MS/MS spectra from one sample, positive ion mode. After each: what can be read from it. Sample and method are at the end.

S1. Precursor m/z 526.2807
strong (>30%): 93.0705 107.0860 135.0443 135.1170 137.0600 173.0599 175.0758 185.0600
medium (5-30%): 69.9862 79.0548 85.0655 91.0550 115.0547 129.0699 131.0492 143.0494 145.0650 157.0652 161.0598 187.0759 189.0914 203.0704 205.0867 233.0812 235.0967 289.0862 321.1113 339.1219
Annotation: Ion C30H40NO7+, likely [M+NH4]+ of C30H36O7; structure open. Confidence 0.98. Energy setting: 27.5.
Possible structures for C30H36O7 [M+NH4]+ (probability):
- COc1cc(C2OCC3C(c4ccc5c(c4)OCO5)OCC23)ccc1OCC=C(C)CCC1OC1(C)C (in silico): 0.11
- C=C(C)C(O)CCC(C)=CCOc1ccc(C2OCC3C(c4ccc5c(c4)OCO5)OCC23)cc1OC (in silico): 0.03
- not listed: 0.86

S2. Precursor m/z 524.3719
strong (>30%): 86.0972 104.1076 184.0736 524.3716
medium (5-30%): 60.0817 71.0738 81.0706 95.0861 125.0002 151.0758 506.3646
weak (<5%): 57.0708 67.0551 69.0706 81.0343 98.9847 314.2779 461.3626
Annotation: Lipid: LPC 18:0 (C26H54NO7P, [M+H]+). Branching and the place of the chain on the backbone are not determined. Energy setting: 27.5.

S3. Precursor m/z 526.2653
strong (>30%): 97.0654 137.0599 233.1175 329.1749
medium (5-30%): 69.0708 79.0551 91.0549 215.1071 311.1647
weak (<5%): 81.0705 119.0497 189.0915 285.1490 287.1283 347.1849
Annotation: Ion C26H40NO10+, likely [M+NH4]+ of C26H36O10; structure open. Confidence 0.98. Energy setting: 27.5.

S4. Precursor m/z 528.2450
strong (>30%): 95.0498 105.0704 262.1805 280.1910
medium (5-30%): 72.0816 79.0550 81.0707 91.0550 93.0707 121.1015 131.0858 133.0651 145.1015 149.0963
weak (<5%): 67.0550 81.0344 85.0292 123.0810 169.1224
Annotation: The ion is C25H38NO11+. Confidence 0.95. Energy setting: 27.5.

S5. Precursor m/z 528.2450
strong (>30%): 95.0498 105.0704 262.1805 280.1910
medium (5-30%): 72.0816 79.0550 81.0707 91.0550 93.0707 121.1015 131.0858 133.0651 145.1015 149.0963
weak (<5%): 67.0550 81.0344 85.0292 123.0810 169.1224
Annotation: The ion is C25H38NO11+. Confidence 0.95. Energy setting: 27.5.

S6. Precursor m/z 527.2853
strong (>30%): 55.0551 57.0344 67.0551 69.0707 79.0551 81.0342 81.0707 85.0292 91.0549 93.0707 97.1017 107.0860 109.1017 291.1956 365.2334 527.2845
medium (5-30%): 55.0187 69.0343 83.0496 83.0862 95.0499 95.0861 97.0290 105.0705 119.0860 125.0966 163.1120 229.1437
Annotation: The ion is C27H43O10+. Confidence 0.93. Energy setting: 27.5.

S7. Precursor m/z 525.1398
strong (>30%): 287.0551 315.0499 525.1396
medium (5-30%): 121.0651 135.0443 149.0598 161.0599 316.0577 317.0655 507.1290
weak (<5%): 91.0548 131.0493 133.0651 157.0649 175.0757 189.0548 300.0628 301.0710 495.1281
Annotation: The ion is C27H25O11+. Confidence 0.99. Energy setting: 27.5.

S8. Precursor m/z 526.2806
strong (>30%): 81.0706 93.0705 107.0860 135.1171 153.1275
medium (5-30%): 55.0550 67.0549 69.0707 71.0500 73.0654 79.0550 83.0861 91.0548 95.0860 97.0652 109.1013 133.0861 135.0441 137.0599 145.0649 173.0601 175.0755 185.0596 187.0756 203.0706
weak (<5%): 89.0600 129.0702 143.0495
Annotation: Ion C30H40NO7+, likely [M+NH4]+ of C30H36O7; structure open. Confidence 0.97. Energy setting: 27.5.
Possible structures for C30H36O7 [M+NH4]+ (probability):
- COc1cc(C2OCC3C(c4ccc5c(c4)OCO5)OCC23)ccc1OCC=C(C)CCC1OC1(C)C (in silico): 0.11
- C=C(C)C(O)CCC(C)=CCOc1ccc(C2OCC3C(c4ccc5c(c4)OCO5)OCC23)cc1OC (in silico): 0.03
- not listed: 0.86

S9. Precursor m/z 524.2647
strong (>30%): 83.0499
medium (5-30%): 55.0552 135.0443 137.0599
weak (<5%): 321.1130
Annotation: Ion C30H38NO7+, likely [M+NH4]+ of C30H34O7; structure open. Confidence 0.97. Energy setting: 27.5.
Possible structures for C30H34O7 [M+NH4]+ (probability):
- COc1cc(C2OCC3C(c4ccc5c(c4)OCO5)OCC23)ccc1OCC=C(C)CC(=O)C=C(C)C (in silico): 0.20
- not listed: 0.80

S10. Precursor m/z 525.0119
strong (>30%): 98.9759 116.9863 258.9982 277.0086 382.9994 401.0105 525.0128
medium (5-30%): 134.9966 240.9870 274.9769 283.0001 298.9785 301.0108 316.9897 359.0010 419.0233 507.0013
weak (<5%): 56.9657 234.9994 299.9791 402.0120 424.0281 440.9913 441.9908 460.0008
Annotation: C17H8ClF2N8O8+ fits the precursor and fragments; [M+H]+ of C17H7ClF2N8O8. Structure not assigned. Energy setting: 27.5.

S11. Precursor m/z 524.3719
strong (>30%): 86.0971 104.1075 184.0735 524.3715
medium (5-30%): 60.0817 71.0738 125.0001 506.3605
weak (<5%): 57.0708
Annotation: LPC 18:0, C26H54NO7P, [M+H]+; lysophosphatidylcholine by its class-specific fragments. Energy setting: 27.5.

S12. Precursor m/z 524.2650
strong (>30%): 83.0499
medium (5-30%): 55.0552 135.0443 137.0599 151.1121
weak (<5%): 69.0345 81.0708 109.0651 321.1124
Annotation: Ion C30H38NO7+, likely [M+NH4]+ of C30H34O7; structure open. Confidence 0.97. Energy setting: 27.5.
Possible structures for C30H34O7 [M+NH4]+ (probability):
- COc1cc(C2OCC3C(c4ccc5c(c4)OCO5)OCC23)ccc1OCC=C(C)CC(=O)C=C(C)C (in silico): 0.20
- not listed: 0.80

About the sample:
Study organism: Zanthoxylum armatum
Instrument: Q Exactive
Project: Reference metabolome of Zanthoxylum armatum, several tissues, redundant spectra removed
